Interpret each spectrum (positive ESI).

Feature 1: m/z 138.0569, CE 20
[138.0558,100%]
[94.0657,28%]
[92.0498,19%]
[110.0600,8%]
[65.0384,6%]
Composition C7H8NO2+; not identified further. Likely class: Pyridines and derivatives. Retention time: 8.6 min.
Peak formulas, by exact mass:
- 138.0558 C7H8NO2+ (precursor)
- 110.0600 C6H8NO+ (CO lost)
- 94.0657 C6H8N+ (CO2 lost)
- 92.0498 C6H6N+ (CH2O2 lost)
- 65.0384 C5H5+ (C2H3NO2 lost)

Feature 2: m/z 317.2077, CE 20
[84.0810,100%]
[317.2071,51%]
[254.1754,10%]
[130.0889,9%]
Ion C15H29N2O5+, likely [M+H]+ of C15H28N2O5; structure open. Likely class: Carboxylic acids and derivatives. Retention time: 8.3 min.
Peak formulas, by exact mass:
- 317.2071 C15H29N2O5+ (precursor)
- 254.1754 C14H24NO3+ (CH5NO2 lost)
- 84.0810 C5H10N+
Candidates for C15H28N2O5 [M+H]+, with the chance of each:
- 9-[[(5S)-5-amino-5-carboxypentyl]amino]-9-oxononanoic acid, NC(CCCCNC(=O)CCCCCCCC(=O)O)C(=O)O (0.34)
- 9-[[(1S)-5-amino-1-carboxypentyl]amino]-9-oxononanoic acid, NCCCCC(NC(=O)CCCCCCCC(=O)O)C(=O)O (in silico) (0.13)
- not listed (0.53)

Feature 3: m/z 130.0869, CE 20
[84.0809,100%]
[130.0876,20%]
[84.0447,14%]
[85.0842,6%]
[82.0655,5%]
Ion C6H12NO2+, likely [M+H]+ of C6H11NO2; structure open. Likely class: Carboxylic acids and derivatives. Retention time: 8.0 min.
Peak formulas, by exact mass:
- 130.0876 C6H12NO2+ (precursor)
- 84.0809 C5H10N+ (CH2O2 lost)
- 84.0447 C4H6NO+ (C2H6O lost)
- 82.0655 C5H8N+ (CH4O2 lost)

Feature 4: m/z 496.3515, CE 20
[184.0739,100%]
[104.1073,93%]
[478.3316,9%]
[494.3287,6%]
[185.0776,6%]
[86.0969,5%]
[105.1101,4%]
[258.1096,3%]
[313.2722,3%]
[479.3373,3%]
Not annotated. Retention time: 8.0 min.

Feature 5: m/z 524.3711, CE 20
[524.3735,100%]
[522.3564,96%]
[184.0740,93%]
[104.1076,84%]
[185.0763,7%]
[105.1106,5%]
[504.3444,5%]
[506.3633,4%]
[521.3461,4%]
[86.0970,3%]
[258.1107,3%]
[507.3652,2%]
lysophosphatidylcholine; LPC 18:0; C26H54NO7P; [M+H]+. The spectrum gives chain length, not branching or attachment site. Retention time: 7.4 min.
Peak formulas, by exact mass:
- 524.3735 C26H55NO7P+ (precursor)
- 506.3633 C26H53NO6P+ (H2O lost)
- 184.0740 C5H15NO4P+
- 104.1076 C5H14NO+

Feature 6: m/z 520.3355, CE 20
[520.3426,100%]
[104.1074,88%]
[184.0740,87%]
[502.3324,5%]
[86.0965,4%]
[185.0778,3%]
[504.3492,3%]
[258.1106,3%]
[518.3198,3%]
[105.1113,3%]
C26H50NO7P, seen as [M+H]+: LPC 18:2. (lysophosphatidylcholine). Retention time: 7.5 min.
Peak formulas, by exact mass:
- 520.3426 C26H51NO7P+ (precursor)
- 502.3324 C26H49NO6P+ (H2O lost)
- 184.0740 C5H15NO4P+
- 104.1074 C5H14NO+
- 86.0965 C5H12N+

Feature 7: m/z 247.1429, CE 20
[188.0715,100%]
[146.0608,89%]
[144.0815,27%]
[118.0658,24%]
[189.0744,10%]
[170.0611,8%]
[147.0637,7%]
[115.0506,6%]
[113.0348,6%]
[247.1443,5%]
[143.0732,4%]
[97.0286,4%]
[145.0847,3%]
Composition C14H19N2O2+; not identified further. Likely class: Carboxylic acids and derivatives. Retention time: 7.2 min.
Peak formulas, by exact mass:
- 247.1443 C14H19N2O2+ (precursor)
- 188.0715 C11H10NO2+ (C3H9N lost)
- 170.0611 C11H8NO+ (C3H11NO lost)
- 146.0608 C9H8NO+
- 144.0815 C10H10N+
- 118.0658 C8H8N+
- 115.0506 C4H7N2O2+
- 113.0348 C4H5N2O2+

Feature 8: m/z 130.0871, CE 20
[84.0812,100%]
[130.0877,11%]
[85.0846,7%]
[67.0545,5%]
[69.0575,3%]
Ion C6H12NO2+, likely [M+H]+ of C6H11NO2; structure open. Likely class: Carboxylic acids and derivatives. Retention time: 8.4 min.
Peak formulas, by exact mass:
- 130.0877 C6H12NO2+ (precursor)
- 84.0812 C5H10N+ (CH2O2 lost)
- 67.0545 C5H7+ (CH5NO2 lost)
Candidates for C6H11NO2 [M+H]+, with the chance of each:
- cycloleucine, NC1(C(=O)O)CCCC1 (0.16)
- Pipecolic acid, O=C(O)C1CCCCN1 (0.06)
- 4-Methyl-2-pyroolidine carboxylic acid, CC1CNC(C(=O)O)C1 (0.06)
- not listed (0.72)

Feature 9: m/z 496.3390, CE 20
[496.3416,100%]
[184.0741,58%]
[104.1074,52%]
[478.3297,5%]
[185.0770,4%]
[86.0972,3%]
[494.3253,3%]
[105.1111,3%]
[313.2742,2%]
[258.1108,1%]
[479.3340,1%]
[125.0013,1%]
Lipid: LPC 16:0 (C24H50NO7P, [M+H]+). Retention time: 7.4 min.
Peak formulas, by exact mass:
- 496.3416 C24H51NO7P+ (precursor)
- 478.3297 C24H49NO6P+ (H2O lost)
- 184.0741 C5H15NO4P+
- 104.1074 C5H14NO+
- 86.0972 C5H12N+

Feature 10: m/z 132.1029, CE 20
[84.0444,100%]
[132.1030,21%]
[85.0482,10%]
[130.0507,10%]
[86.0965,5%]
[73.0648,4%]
Composition C6H14NO2+; not identified further. Retention time: 7.7 min.
Peak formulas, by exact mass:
- 132.1030 C6H14NO2+ (precursor)
- 86.0965 C5H12N+ (CH2O2 lost)
- 84.0444 C4H6NO+ (C2H8O lost)
- 73.0648 C4H9O+ (C2H5NO lost)
Candidates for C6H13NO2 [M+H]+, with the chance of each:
- Leucine, CC(C)CC(N)C(=O)O (0.13)
- Aminocaproic acid, NCCCCCC(=O)O (0.06)
- Isoleucine, CCC(C)C(N)C(=O)O (0.05)
- not listed (0.76)

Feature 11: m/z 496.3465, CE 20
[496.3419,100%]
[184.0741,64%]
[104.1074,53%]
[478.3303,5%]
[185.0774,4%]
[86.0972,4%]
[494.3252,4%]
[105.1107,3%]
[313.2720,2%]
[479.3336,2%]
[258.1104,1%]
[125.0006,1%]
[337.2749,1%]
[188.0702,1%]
Composition C24H51NO7P+; not identified further. Likely class: Glycerophospholipids. Retention time: 7.3 min.
Peak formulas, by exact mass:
- 496.3419 C24H51NO7P+ (precursor)
- 478.3303 C24H49NO6P+ (H2O lost)
- 184.0741 C5H15NO4P+
- 104.1074 C5H14NO+
- 86.0972 C5H12N+

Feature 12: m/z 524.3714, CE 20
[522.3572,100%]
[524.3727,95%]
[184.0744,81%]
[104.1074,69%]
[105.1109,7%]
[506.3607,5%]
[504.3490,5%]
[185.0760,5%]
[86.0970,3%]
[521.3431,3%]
[M+H]+ of LPC 18:0, C26H54NO7P (rule-based lipid annotation). Retention time: 7.4 min.
Peak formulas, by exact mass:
- 524.3727 C26H55NO7P+ (precursor)
- 506.3607 C26H53NO6P+ (H2O lost)
- 104.1074 C5H14NO+

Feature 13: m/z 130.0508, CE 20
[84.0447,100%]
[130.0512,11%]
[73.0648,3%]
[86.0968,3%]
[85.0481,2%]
Composition C5H8NO3+; not identified further. Likely class: Carboxylic acids and derivatives. Retention time: 7.6 min.
Peak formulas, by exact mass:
- 130.0512 C5H8NO3+ (precursor)
- 84.0447 C4H6NO+ (CH2O2 lost)
Candidates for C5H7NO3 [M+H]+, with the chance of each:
- Pyroglutamic acid, O=C1CCC(C(=O)O)N1 (0.26)
- 4-Oxoproline, O=C1CNC(C(=O)O)C1 (0.07)
- 3,4-dihydro-2H-1,4-oxazine-3-carboxylic acid, O=C(O)C1COC=CN1 (0.06)
- not listed (0.61)

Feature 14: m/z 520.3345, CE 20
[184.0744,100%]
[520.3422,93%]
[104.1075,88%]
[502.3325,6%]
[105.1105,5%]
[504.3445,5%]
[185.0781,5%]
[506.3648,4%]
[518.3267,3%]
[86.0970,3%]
Ion C26H51NO7P+, likely [M+H]+ of C26H50NO7P; structure open. Likely class: Glycerophospholipids. Retention time: 7.9 min.
Peak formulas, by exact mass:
- 520.3422 C26H51NO7P+ (precursor)
- 502.3325 C26H49NO6P+ (H2O lost)
- 104.1075 C5H14NO+

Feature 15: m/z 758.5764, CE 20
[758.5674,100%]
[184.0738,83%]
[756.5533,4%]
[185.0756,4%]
Lipid PC 34:2 (C42H80NO8P, [M+H]+); chains and positions are not fixed. Retention time: 8.0 min.
Peak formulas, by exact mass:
- 758.5674 C42H81NO8P+ (precursor)
- 184.0738 C5H15NO4P+

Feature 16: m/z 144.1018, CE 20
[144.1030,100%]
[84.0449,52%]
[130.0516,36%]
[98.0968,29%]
Composition C7H14NO2+; not identified further. Retention time: 7.8 min.
Peak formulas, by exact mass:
- 144.1030 C7H14NO2+ (precursor)
- 98.0968 C6H12N+ (CH2O2 lost)
- 84.0449 C4H6NO+ (C3H8O lost)

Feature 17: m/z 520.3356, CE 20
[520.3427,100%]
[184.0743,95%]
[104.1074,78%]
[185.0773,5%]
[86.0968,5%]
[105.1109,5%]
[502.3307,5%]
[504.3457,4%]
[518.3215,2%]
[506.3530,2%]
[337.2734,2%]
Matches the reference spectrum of LPC 18:2: C26H50NO7P, ion [M+H]+. Compound class: lysophosphatidylcholine. Retention time: 7.5 min.
Peak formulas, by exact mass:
- 520.3427 C26H51NO7P+ (precursor)
- 502.3307 C26H49NO6P+ (H2O lost)
- 337.2734 C21H37O3+
- 184.0743 C5H15NO4P+
- 104.1074 C5H14NO+
- 86.0968 C5H12N+

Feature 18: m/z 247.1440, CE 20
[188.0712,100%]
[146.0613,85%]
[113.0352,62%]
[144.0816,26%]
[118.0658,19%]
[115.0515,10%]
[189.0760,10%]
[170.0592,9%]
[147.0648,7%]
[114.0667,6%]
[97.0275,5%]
Composition C14H19N2O2+; not identified further. Likely class: Carboxylic acids and derivatives. Retention time: 7.1 min.
Peak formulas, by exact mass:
- 188.0712 C11H10NO2+ (C3H9N lost)
- 170.0592 C11H8NO+ (C3H11NO lost)
- 146.0613 C9H8NO+
- 144.0816 C10H10N+
- 118.0658 C8H8N+
- 115.0515 C4H7N2O2+
- 113.0352 C4H5N2O2+
- 97.0275 C5H5O2+

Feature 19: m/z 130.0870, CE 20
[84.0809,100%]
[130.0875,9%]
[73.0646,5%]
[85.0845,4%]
Ion C6H12NO2+, likely [M+H]+ of C6H11NO2; structure open. Likely class: Carboxylic acids and derivatives. Retention time: 8.2 min.
Peak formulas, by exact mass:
- 130.0875 C6H12NO2+ (precursor)
- 84.0809 C5H10N+ (CH2O2 lost)
- 73.0646 C4H9O+ (C2H3NO lost)
Candidates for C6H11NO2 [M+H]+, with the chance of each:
- cycloleucine, NC1(C(=O)O)CCCC1 (0.16)
- Pipecolic acid, O=C(O)C1CCCCN1 (0.06)
- 4-Methyl-2-pyroolidine carboxylic acid, CC1CNC(C(=O)O)C1 (0.06)
- not listed (0.72)

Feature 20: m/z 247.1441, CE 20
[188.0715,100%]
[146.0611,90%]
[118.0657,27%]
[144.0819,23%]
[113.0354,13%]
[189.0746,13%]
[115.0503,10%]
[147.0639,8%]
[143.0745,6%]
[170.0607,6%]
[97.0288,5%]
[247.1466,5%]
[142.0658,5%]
Composition C14H19N2O2+; not identified further. Likely class: Carboxylic acids and derivatives. Retention time: 7.1 min.
Peak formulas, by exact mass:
- 247.1466 C14H19N2O2+ (precursor)
- 188.0715 C11H10NO2+ (C3H9N lost)
- 170.0607 C11H8NO+ (C3H11NO lost)
- 146.0611 C9H8NO+
- 144.0819 C10H10N+
- 142.0658 C10H8N+
- 118.0657 C8H8N+
- 115.0503 C4H7N2O2+
- 113.0354 C4H5N2O2+
- 97.0288 C5H5O2+

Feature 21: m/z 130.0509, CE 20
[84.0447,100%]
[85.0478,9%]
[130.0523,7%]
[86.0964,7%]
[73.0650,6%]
Composition C5H8NO3+; not identified further. Likely class: Carboxylic acids and derivatives. Retention time: 7.5 min.
Peak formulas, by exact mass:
- 130.0523 C5H8NO3+ (precursor)
- 84.0447 C4H6NO+ (CH2O2 lost)
Candidates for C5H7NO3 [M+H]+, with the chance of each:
- Pyroglutamic acid, O=C1CCC(C(=O)O)N1 (0.26)
- 4-Oxoproline, O=C1CNC(C(=O)O)C1 (0.07)
- 3,4-dihydro-2H-1,4-oxazine-3-carboxylic acid, O=C(O)C1COC=CN1 (0.06)
- not listed (0.61)

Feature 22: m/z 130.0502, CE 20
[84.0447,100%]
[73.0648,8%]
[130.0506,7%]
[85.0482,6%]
Composition C5H8NO3+; not identified further. Likely class: Carboxylic acids and derivatives. Retention time: 7.5 min.
Peak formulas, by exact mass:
- 130.0506 C5H8NO3+ (precursor)
- 84.0447 C4H6NO+ (CH2O2 lost)
Candidates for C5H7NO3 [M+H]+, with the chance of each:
- Pyroglutamic acid, O=C1CCC(C(=O)O)N1 (0.26)
- 4-Oxoproline, O=C1CNC(C(=O)O)C1 (0.07)
- 3,4-dihydro-2H-1,4-oxazine-3-carboxylic acid, O=C(O)C1COC=CN1 (0.06)
- not listed (0.61)

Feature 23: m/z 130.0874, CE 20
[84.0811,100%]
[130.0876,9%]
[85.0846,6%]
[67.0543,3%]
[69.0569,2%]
Ion C6H12NO2+, likely [M+H]+ of C6H11NO2; structure open. Likely class: Carboxylic acids and derivatives. Retention time: 8.3 min.
Peak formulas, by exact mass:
- 130.0876 C6H12NO2+ (precursor)
- 84.0811 C5H10N+ (CH2O2 lost)
Candidates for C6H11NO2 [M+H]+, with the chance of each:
- cycloleucine, NC1(C(=O)O)CCCC1 (0.16)
- Pipecolic acid, O=C(O)C1CCCCN1 (0.06)
- 4-Methyl-2-pyroolidine carboxylic acid, CC1CNC(C(=O)O)C1 (0.06)
- not listed (0.72)

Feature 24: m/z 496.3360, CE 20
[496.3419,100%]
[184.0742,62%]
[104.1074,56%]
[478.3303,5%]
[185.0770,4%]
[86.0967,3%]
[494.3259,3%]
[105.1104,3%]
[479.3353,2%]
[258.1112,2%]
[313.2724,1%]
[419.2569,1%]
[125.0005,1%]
LPC 16:0, C24H51NO7P, [M]+ (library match). Belongs to lysophosphatidylcholine. Retention time: 7.2 min.
Peak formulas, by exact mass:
- 496.3419 C24H51NO7P+ (precursor)
- 478.3303 C24H49NO6P+ (H2O lost)
- 419.2569 C21H40O6P+ (C3H11NO lost)
- 313.2724 C19H37O3+
- 184.0742 C5H15NO4P+
- 125.0005 C2H6O4P+
- 104.1074 C5H14NO+
- 86.0967 C5H12N+

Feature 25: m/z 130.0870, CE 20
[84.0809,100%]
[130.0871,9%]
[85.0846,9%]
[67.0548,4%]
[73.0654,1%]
Ion C6H12NO2+, likely [M+H]+ of C6H11NO2; structure open. Likely class: Carboxylic acids and derivatives. Retention time: 8.3 min.
Peak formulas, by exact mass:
- 130.0871 C6H12NO2+ (precursor)
- 84.0809 C5H10N+ (CH2O2 lost)
Candidates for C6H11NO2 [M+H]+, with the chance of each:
- cycloleucine, NC1(C(=O)O)CCCC1 (0.16)
- Pipecolic acid, O=C(O)C1CCCCN1 (0.06)
- 4-Methyl-2-pyroolidine carboxylic acid, CC1CNC(C(=O)O)C1 (0.06)
- not listed (0.72)

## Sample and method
Source: Homo sapiens
Mass spectrometer: Bruker Impact II QqTOF
Method: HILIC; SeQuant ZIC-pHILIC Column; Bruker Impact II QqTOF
Clinical group: compensated NAFLD-related cirrhosis
Material: serum
Sample: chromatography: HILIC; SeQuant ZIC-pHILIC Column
Title: Cirrhosis-related metabolomics study
